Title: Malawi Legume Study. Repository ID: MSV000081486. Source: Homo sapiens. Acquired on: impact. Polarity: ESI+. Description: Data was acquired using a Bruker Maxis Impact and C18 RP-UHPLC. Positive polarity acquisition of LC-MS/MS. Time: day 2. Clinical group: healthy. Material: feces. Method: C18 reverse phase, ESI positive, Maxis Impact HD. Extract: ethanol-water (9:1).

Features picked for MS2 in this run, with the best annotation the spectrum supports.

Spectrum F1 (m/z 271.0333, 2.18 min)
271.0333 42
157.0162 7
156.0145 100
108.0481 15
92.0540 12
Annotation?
Putatively sulfamethizole (C9H10N4O2S2, [M+H]+): c1cc(N)ccc1S(=O)(=O)Nc1nnc(C)s1. Class: Benzenoids / Benzene and substituted derivatives.

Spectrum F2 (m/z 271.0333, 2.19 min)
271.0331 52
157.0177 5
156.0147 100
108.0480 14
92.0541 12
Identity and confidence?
C9H10N4O2S2, seen as [M+H]+. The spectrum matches sulfamethizole, Cc1nnc(NS(=O)(=O)c2ccc(N)cc2)s1 (MSI level 2). Class: Benzenoids > Benzene and substituted derivatives.

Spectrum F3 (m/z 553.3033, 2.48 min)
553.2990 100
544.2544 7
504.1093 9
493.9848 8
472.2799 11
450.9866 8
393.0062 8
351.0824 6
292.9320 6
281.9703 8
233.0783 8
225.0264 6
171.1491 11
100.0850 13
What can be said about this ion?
No confident match or formula.

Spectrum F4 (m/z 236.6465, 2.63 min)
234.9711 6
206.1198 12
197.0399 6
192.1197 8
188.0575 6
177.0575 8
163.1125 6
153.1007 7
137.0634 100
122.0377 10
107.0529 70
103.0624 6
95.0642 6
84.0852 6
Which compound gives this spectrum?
Not annotated.

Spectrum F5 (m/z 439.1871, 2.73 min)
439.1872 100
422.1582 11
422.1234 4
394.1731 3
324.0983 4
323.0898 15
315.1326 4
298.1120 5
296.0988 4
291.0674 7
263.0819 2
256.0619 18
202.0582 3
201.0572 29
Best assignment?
Composition C24H27N2O6+; not identified further.
Peak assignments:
- 256.0619 C14H10NO4+ loss of C10H17NO2
- 263.0819 C16H11N2O2+ loss of C8H16O4
- 315.1326 C17H19N2O4+ loss of C7H8O2
- 323.0898 C19H15O5+ loss of C5H12N2O
- 422.1582 C24H24NO6+ loss of NH3
- 439.1872 C24H27N2O6+ precursor

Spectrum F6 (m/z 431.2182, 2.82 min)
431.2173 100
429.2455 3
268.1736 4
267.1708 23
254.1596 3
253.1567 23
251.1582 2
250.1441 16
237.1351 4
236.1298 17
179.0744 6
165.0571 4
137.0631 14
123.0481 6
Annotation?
C23H31N2O6+; most likely C23H30N2O6 as [M+H]+. No structure assigned. Likely class: Phenols.
Peak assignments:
- 236.1298 C13H18NO3+ loss of C10H13NO3
- 250.1441 C14H20NO3+ loss of C9H11NO3
- 253.1567 C13H21N2O3+ loss of C10H10O3
- 267.1708 C14H23N2O3+ loss of C9H8O3
- 431.2173 C23H31N2O6+ precursor
Candidates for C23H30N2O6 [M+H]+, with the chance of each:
- COc1cc(CCC(=O)NCCCCNC(=O)CCc2ccc(O)c(O)c2)ccc1O (in silico), p=0.19
- COc1ccc(CCC(=O)NCCCCNC(=O)CCc2ccc(O)c(O)c2)cc1O (in silico), p=0.04
- other, p=0.77

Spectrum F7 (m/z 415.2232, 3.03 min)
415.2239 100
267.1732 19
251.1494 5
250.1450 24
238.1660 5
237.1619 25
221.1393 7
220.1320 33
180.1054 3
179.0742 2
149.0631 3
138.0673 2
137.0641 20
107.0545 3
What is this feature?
C23H31N2O5+; most likely C23H30N2O5 as [M+H]+. No structure assigned. Likely class: Phenols.
Peak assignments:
- 220.1320 C13H18NO2+ loss of C10H13NO3
- 250.1450 C14H20NO3+ loss of C9H11NO2
- 267.1732 C19H23O+ loss of C4H8N2O4
- 415.2239 C23H31N2O5+ precursor
Candidates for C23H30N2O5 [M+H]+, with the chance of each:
- COc1cc(CCC(=O)NCCCCNC(=O)CCc2ccc(O)cc2)ccc1O (in silico), p=0.20
- other, p=0.80

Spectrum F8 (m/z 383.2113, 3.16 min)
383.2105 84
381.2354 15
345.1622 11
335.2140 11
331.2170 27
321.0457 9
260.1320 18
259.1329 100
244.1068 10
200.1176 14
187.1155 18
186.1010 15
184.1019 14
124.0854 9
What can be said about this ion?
Unknown.

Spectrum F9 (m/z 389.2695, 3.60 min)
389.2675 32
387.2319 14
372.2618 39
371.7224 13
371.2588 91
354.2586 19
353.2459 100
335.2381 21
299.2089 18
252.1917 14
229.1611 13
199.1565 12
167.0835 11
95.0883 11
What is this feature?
Composition C24H37O4+; not identified further.
Peak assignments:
- 335.2381 C24H31O+ loss of 3 H2O
- 353.2459 C24H33O2+ loss of 2 H2O
- 371.2588 C24H35O3+ loss of H2O
- 389.2675 C24H37O4+ precursor
Candidates, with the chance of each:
- 3,12-Diketocholanic acid, CC(CCC(=O)O)C1CCC2C3CCC4CC(=O)CCC4(C)C3CC(=O)C12C as [M+H]+, p=0.25
- 7-Ketodeoxycholic acid, CC(CCC(=O)O)C1CCC2C3C(=O)CC4CC(O)CCC4(C)C3CC(O)C12C as [M+H-H2O]+, p=0.05
- 3beta-Hydroxy-11-oxo-5beta-chol-8-en-24-oic Acid, CC(CCC(=O)O)C1CCC2C3=C(C(=O)CC21C)C1(C)CCC(O)CC1CC3 as [M+H]+, p=0.04
- other, p=0.66

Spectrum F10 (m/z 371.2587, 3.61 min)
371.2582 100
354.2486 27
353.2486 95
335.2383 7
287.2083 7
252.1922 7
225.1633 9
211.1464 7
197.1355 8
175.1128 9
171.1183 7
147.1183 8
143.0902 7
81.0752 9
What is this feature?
Composition C24H35O3+; not identified further.
Peak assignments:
- 171.1183 C13H15+
- 175.1128 C12H15O+ loss of C12H20O2
- 225.1633 C17H21+ loss of C7H14O3
- 335.2383 C24H31O+ loss of 2 H2O
- 353.2486 C24H33O2+ loss of H2O
- 371.2582 C24H35O3+ precursor

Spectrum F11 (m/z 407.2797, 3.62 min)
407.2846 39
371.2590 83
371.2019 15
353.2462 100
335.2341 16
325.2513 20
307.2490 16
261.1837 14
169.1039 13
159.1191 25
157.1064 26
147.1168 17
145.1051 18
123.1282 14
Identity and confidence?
Composition C24H39O5+; not identified further. Likely class: Steroids and steroid derivatives.
Peak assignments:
- 147.1168 C11H15+
- 261.1837 C17H25O2+ loss of C7H14O3
- 307.2490 C16H35O5+ loss of C8H4
- 325.2513 C23H33O+ loss of CH6O4
- 353.2462 C24H33O2+ loss of 3 H2O
- 371.2590 C24H35O3+ loss of 2 H2O
Candidates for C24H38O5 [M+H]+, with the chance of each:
- 3-alpha-7-beta-12-keto, CC(CCC(=O)O)C1CCC2C3C(O)CC4CC(O)CCC4(C)C3CC(=O)C12C, p=0.07
- 7-Ketodeoxycholic acid, CC(CCC(=O)O)C1CCC2C3C(=O)CC4CC(O)CCC4(C)C3CC(O)C12C, p=0.03
- other, p=0.90

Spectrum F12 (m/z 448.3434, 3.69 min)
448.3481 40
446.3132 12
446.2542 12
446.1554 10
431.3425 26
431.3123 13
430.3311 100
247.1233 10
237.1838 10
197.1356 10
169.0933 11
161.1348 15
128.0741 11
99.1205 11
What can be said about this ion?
Composition C27H46NO4+; not identified further. Likely class: Steroids and steroid derivatives.
Peak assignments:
- 237.1838 C15H25O2+
- 430.3311 C27H44NO3+ loss of H2O
- 431.3123 C27H43O4+ loss of NH3

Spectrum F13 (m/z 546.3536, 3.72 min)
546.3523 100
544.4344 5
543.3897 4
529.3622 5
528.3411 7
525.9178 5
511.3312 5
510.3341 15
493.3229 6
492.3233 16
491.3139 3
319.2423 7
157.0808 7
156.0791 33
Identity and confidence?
Composition C30H48N3O6+; not identified further. Likely class: Steroids and steroid derivatives.
Peak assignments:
- 319.2423 C24H31+
- 491.3139 C27H43N2O6+ loss of C3H5N
- 492.3233 C30H42N3O3+ loss of 3 H2O
- 510.3341 C30H44N3O4+ loss of 2 H2O
- 528.3411 C30H46N3O5+ loss of H2O
- 546.3523 C30H48N3O6+ precursor

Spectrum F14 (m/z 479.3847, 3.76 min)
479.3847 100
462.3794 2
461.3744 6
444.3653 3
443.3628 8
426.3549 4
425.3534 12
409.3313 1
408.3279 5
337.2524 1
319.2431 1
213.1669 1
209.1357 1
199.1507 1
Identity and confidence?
Putrescine-CA, CC(CCC(=O)NCCCCN)C1CCC2C3C(O)CC4CC(O)CCC4(C)C3CC(O)C12C or a close isomer (C28H50N2O4, [M+H]+). Likely class: Steroids and steroid derivatives.
Peak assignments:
- 408.3279 C28H42NO+ loss of H9NO3
- 425.3534 C28H45N2O+ loss of 3 H2O
- 443.3628 C28H47N2O2+ loss of 2 H2O
- 461.3744 C28H49N2O3+ loss of H2O
- 479.3847 C28H51N2O4+ precursor
Candidates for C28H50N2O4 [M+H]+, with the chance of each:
- Putrescine-CA, CC(CCC(=O)NCCCCN)C1CCC2C3C(O)CC4CC(O)CCC4(C)C3CC(O)C12C, p=0.49
- CC(CCC(=O)NCCCCN)C1CCC2C3C(O)C(O)C4CC(O)CCC4(C)C3CCC12C (in silico), p=0.03
- other, p=0.48

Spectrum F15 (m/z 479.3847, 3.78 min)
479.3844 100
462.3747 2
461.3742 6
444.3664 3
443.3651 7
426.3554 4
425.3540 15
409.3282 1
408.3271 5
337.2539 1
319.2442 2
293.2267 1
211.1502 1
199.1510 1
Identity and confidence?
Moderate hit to Putrescine-CA, CC(CCC(=O)NCCCCN)C1CCC2C3C(O)CC4CC(O)CCC4(C)C3CC(O)C12C; C28H50N2O4 as [M+H]+. The formula is firmer than the structure.
Peak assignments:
- 408.3271 C28H42NO+ loss of H9NO3
- 425.3540 C28H45N2O+ loss of 3 H2O
- 443.3651 C28H47N2O2+ loss of 2 H2O
- 461.3742 C28H49N2O3+ loss of H2O
- 479.3844 C28H51N2O4+ precursor

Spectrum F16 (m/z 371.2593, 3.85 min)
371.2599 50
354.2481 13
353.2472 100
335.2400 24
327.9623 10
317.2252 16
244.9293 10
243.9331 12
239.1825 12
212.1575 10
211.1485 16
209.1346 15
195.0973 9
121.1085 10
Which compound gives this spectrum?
Composition C24H35O3+; not identified further.
Peak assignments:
- 211.1485 C16H19+ loss of C8H16O3
- 317.2252 C24H29+ loss of 3 H2O
- 353.2472 C24H33O2+ loss of H2O
- 371.2599 C24H35O3+ precursor

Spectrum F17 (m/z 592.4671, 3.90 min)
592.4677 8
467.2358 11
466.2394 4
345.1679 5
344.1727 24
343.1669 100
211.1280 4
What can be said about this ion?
No confident match or formula.

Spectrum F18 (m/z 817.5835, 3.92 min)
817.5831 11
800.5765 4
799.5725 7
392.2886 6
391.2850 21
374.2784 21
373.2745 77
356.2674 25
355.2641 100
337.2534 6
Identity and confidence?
Composition C48H81O10+; not identified further. Likely class: Steroids and steroid derivatives.
Peak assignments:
- 337.2534 C24H33O+
- 355.2641 C24H35O2+
- 373.2745 C24H37O3+
- 391.2850 C24H39O4+
- 799.5725 C48H79O9+ loss of H2O
- 817.5831 C48H81O10+ precursor
Candidates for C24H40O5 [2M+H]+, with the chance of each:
- cholic acid, CC(CCC(=O)O)C1CCC2C3C(O)CC4CC(O)CCC4(C)C3CC(O)C12C, p=0.30
- other, p=0.70

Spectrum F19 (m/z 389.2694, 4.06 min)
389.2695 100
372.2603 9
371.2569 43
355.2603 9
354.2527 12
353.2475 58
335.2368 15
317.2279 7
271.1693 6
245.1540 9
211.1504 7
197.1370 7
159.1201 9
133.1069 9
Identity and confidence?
Composition C24H37O4+; not identified further. Likely class: Steroids and steroid derivatives.
Peak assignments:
- 245.1540 C16H21O2+ loss of C8H16O2
- 271.1693 C18H23O2+ loss of C6H14O2
- 317.2279 C24H29+ loss of H8O4
- 335.2368 C24H31O+ loss of 3 H2O
- 353.2475 C24H33O2+ loss of 2 H2O
- 371.2569 C24H35O3+ loss of H2O
- 389.2695 C24H37O4+ precursor

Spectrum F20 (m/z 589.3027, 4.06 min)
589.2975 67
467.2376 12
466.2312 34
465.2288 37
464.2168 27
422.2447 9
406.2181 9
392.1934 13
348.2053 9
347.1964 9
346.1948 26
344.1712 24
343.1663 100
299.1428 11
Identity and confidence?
C33H41N4O6+; most likely C33H40N4O6 as [M+H]+. No structure assigned. Likely class: Tetrapyrroles and derivatives.
Peak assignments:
- 299.1428 C22H19O+
- 343.1663 C19H23N2O4+
- 346.1948 C15H28N3O6+
- 348.2053 C22H26N3O+
- 406.2181 C29H28NO+ loss of C4H13N3O5
- 464.2168 C26H30N3O5+ loss of C7H11NO
- 465.2288 C28H33O6+ loss of C5H8N4
- 466.2312 C26H32N3O5+ loss of C7H9NO
- 589.2975 C33H41N4O6+ precursor
Candidates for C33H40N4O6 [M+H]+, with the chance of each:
- C=CC1=C(C)C(CC2=NC(=Cc3[nH]c(CC4NC(=O)C(C)=C4CC)c(C)c3CCC(=O)O)C(CCC(=O)O)=C2C)NC1=O, p=0.50
- other, p=0.50

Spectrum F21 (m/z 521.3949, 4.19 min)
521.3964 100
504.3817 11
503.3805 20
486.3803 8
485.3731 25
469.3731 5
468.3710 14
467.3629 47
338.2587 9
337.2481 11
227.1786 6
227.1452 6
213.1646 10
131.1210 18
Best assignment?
C30H53N2O5+; most likely C30H52N2O5 as [M+H]+. No structure assigned. Likely class: Steroids and steroid derivatives.
Peak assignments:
- 213.1646 C16H21+
- 227.1786 C17H23+
- 337.2481 C19H33N2O3+ loss of C11H20O2
- 467.3629 C30H47N2O2+ loss of 3 H2O
- 485.3731 C30H49N2O3+ loss of 2 H2O
- 503.3805 C30H51N2O4+ loss of H2O
- 521.3964 C30H53N2O5+ precursor
Candidates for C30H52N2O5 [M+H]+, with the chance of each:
- CC(=O)NCCCCNC1CCC2(C)C(C1)CC(O)C1C2CC(O)C2(C)C(C(C)CCC(=O)O)CCC12, p=0.17
- N-acetyl-putrescine-CA, CC(=O)NCCCCNC(=O)CCC(C)C1CCC2C3C(O)CC4CC(O)CCC4(C)C3CC(O)C12C (in silico), p=0.14
- CCCNC(=O)CCNC(=O)CCC(C)C1CCC2C3C(O)CC4CC(O)CCC4(C)C3CC(O)C12C, p=0.03
- other, p=0.66

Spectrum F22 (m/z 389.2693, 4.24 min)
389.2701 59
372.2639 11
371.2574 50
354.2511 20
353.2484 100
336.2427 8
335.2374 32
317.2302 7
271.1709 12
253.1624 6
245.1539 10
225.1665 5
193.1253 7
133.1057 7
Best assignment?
Composition C24H37O4+; not identified further. Likely class: Steroids and steroid derivatives.
Peak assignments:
- 245.1539 C16H21O2+ loss of C8H16O2
- 271.1709 C18H23O2+ loss of C6H14O2
- 335.2374 C24H31O+ loss of 3 H2O
- 353.2484 C24H33O2+ loss of 2 H2O
- 371.2574 C24H35O3+ loss of H2O
- 389.2701 C24H37O4+ precursor

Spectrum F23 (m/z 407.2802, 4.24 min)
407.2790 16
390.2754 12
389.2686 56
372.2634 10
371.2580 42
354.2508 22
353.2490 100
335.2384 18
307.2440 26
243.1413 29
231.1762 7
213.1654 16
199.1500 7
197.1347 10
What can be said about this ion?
C24H38O5, [M+H]+: 3-alpha-7-beta-12-keto or an isomer (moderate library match). CC(CCC(=O)O)C1CCC2C3C(O)CC4CC(O)CCC4(C)C3CC(=O)C12C. Class: Lipids and lipid-like molecules > Steroids and steroid derivatives.
Peak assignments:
- 213.1654 C16H21+ loss of C8H18O5
- 231.1762 C16H23O+ loss of C8H16O4
- 307.2440 C23H31+ loss of CH8O5
- 335.2384 C24H31O+ loss of H8O4
- 353.2490 C24H33O2+ loss of 3 H2O
- 371.2580 C24H35O3+ loss of 2 H2O
- 389.2686 C24H37O4+ loss of H2O
- 407.2790 C24H39O5+ precursor

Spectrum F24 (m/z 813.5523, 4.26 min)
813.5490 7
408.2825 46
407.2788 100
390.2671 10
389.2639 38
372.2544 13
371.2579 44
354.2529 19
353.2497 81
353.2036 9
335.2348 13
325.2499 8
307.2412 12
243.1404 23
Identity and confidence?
Composition C48H77O10+; not identified further. Likely class: Steroids and steroid derivatives.
Peak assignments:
- 307.2412 C23H31+
- 335.2348 C24H31O+
- 353.2497 C24H33O2+
- 371.2579 C24H35O3+
- 407.2788 C24H39O5+
- 813.5490 C48H77O10+ precursor

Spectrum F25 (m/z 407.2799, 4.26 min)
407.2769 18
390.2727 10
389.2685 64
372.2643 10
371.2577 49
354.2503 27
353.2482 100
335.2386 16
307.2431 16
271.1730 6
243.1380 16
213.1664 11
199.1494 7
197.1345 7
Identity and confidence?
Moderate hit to 3-alpha-7-beta-12-keto, CC(CCC(=O)O)C1CCC2C3C(O)CC4CC(O)CCC4(C)C3CC(=O)C12C; C24H38O5 as [M+H]+. The formula is firmer than the structure. Could also be 7-Ketodeoxycholic acid (CC(CCC(=O)O)C1CCC2C3C(=O)CC4CC(O)CCC4(C)C3CC(O)C12C). Compound class: Lipids and lipid-like molecules > Steroids and steroid derivatives.
Peak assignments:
- 199.1494 C15H19+
- 307.2431 C23H31+ loss of CH8O5
- 335.2386 C24H31O+ loss of H8O4
- 353.2482 C24H33O2+ loss of 3 H2O
- 371.2577 C24H35O3+ loss of 2 H2O
- 389.2685 C24H37O4+ loss of H2O
- 407.2769 C24H39O5+ precursor

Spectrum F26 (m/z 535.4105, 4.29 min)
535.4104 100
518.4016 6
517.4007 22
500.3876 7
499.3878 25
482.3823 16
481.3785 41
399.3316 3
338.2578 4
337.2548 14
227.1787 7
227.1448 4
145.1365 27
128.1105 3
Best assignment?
C31H55N2O5+; most likely C31H54N2O5 as [M+H]+. No structure assigned. Likely class: Steroids and steroid derivatives.
Peak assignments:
- 227.1448 C16H19O+
- 227.1787 C17H23+
- 481.3785 C31H49N2O2+ loss of 3 H2O
- 499.3878 C31H51N2O3+ loss of 2 H2O
- 517.4007 C31H53N2O4+ loss of H2O
- 535.4104 C31H55N2O5+ precursor
Candidates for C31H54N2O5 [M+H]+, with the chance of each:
- N-acetyl-cadaverine-CA, CC(=O)NCCCCCNC(=O)CCC(C)C1CCC2C3C(O)CC4CC(O)CCC4(C)C3CC(O)C12C (in silico), p=0.10
- CC(=O)NCCCCCNC(=O)CCC(C)C1CCC2C3C(O)C(O)C4CC(O)CCC4(C)C3CCC12C (in silico), p=0.04
- other, p=0.86

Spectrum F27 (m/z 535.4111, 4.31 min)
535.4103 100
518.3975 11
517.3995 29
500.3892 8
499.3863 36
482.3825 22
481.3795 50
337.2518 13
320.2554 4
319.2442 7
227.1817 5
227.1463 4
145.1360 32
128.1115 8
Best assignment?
C31H55N2O5+; most likely C31H54N2O5 as [M+H]+. No structure assigned. Likely class: Steroids and steroid derivatives.
Peak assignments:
- 481.3795 C31H49N2O2+ loss of 3 H2O
- 499.3863 C31H51N2O3+ loss of 2 H2O
- 517.3995 C31H53N2O4+ loss of H2O
- 535.4103 C31H55N2O5+ precursor
Candidates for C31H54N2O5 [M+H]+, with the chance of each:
- N-acetyl-cadaverine-CA, CC(=O)NCCCCCNC(=O)CCC(C)C1CCC2C3C(O)CC4CC(O)CCC4(C)C3CC(O)C12C (in silico), p=0.10
- CC(=O)NCCCCCNC(=O)CCC(C)C1CCC2C3C(O)C(O)C4CC(O)CCC4(C)C3CCC12C (in silico), p=0.04
- other, p=0.86

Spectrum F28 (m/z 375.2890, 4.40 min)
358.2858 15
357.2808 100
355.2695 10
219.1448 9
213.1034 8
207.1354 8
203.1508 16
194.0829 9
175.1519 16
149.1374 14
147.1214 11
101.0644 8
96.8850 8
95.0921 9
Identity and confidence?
Composition C24H39O3+; not identified further.
Peak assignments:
- 357.2808 C24H37O2+ loss of H2O

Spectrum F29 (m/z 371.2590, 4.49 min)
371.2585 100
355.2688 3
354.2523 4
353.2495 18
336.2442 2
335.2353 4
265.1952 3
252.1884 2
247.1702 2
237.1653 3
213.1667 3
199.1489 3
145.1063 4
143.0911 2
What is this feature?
Composition C24H35O3+; not identified further. May be an in-source fragment.
Peak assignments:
- 199.1489 C15H19+ loss of C9H16O3
- 237.1653 C18H21+ loss of C6H14O3
- 247.1702 C16H23O2+ loss of C8H12O
- 265.1952 C20H25+ loss of C4H10O3
- 335.2353 C24H31O+ loss of 2 H2O
- 353.2495 C24H33O2+ loss of H2O
- 371.2585 C24H35O3+ precursor

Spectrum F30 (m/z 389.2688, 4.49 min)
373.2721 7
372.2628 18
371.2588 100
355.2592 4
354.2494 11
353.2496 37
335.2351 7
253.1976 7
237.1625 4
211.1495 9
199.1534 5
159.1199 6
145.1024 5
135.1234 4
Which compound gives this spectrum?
Composition C24H37O4+; not identified further. Likely class: Steroids and steroid derivatives.
Peak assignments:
- 145.1024 C11H13+
- 211.1495 C16H19+ loss of C8H18O4
- 335.2351 C24H31O+ loss of 3 H2O
- 353.2496 C24H33O2+ loss of 2 H2O
- 371.2588 C24H35O3+ loss of H2O
Candidates, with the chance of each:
- 3beta-Hydroxy-11-oxo-5beta-chol-8-en-24-oic Acid, CC(CCC(=O)O)C1CCC2C3=C(C(=O)CC21C)C1(C)CCC(O)CC1CC3 as [M+H]+, p=0.04
- 3,12-Diketocholanic acid, CC(CCC(=O)O)C1CCC2C3CCC4CC(=O)CCC4(C)C3CC(=O)C12C as [M+H]+, p=0.04
- 3beta,7alpha,12alpha-Trihydroxychol-5-en-24-oic Acid, CC(CCC(=O)O)C1CCC2C3C(O)C=C4CC(O)CCC4(C)C3CC(O)C12C as [M+H-H2O]+, p=0.03
- other, p=0.89

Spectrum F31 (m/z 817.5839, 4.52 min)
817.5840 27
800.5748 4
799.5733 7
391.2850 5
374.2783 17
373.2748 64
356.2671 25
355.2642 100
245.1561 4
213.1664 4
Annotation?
Composition C48H81O10+; not identified further. Likely class: Steroids and steroid derivatives.
Peak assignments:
- 355.2642 C24H35O2+
- 373.2748 C24H37O3+
- 391.2850 C24H39O4+
- 799.5733 C48H79O9+ loss of H2O
- 817.5840 C48H81O10+ precursor
Candidates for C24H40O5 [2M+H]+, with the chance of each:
- cholic acid, CC(CCC(=O)O)C1CCC2C3C(O)CC4CC(O)CCC4(C)C3CC(O)C12C, p=0.30
- other, p=0.70

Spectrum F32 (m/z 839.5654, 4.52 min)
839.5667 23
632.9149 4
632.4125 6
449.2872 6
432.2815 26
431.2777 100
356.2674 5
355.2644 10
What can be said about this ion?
Composition C48H80NaO10+; not identified further. Likely class: Steroids and steroid derivatives.
Peak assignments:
- 355.2644 C24H35O2+
- 839.5667 C48H80NaO10+ precursor

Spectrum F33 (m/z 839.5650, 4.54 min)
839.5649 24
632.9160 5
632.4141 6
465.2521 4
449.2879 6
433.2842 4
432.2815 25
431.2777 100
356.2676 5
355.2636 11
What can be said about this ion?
Composition C48H80NaO10+; not identified further. Likely class: Steroids and steroid derivatives.
Peak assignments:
- 465.2521 C25H37O8+
- 839.5649 C48H80NaO10+ precursor
